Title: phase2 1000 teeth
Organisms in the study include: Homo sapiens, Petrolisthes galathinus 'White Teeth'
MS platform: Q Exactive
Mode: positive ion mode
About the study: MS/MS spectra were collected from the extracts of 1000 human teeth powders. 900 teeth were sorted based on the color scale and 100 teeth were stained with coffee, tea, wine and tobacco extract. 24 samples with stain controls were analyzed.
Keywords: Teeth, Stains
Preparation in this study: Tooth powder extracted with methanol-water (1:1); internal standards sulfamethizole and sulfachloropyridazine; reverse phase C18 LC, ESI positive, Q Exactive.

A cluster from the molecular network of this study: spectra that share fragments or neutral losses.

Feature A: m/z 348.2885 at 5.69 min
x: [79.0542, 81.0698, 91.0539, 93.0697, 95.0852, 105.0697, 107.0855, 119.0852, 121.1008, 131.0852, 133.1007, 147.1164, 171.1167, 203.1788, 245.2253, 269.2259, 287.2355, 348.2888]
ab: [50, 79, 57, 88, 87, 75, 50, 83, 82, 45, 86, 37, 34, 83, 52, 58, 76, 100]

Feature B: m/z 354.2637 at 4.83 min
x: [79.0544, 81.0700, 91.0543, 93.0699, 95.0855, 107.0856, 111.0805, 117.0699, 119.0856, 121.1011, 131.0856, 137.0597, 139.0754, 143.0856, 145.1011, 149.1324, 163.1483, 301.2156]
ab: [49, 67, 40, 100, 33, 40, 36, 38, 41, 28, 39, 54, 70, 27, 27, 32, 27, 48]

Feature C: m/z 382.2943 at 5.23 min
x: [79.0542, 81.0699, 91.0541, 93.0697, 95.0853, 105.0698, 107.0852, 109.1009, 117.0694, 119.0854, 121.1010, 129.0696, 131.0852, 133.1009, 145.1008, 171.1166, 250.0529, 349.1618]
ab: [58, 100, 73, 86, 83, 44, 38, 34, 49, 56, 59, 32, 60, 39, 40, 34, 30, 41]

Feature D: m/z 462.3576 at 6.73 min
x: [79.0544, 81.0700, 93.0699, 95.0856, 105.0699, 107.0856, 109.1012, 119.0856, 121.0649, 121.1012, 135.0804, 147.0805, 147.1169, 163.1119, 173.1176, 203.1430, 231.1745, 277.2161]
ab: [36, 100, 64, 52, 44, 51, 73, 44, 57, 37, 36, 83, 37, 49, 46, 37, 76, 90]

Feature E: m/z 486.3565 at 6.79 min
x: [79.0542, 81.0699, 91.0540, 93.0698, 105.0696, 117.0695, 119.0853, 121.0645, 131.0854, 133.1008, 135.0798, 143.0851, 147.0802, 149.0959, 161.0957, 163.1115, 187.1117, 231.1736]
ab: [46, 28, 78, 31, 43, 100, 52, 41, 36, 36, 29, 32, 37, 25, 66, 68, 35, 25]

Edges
A to C: +34.0058, +H2O2
B to C: +28.0306, +C2H4
C to E: +104.0622, +C8H8
D to E: +23.9989, +C2

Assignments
A: [M+H]+ of NAE 20:4, C22H37NO2; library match, given at the level the spectrum supports. Double-bond position and branching are not determined.
C: C22H40NO4+; most likely C22H36O4 as [M+NH4]+. No structure assigned.
B: Composition C20H36NO4+; not identified further.
E: Tentative composition C30H48NO4+.
D: Best formula C28H47NO4 as [M+H]+; not identified further.
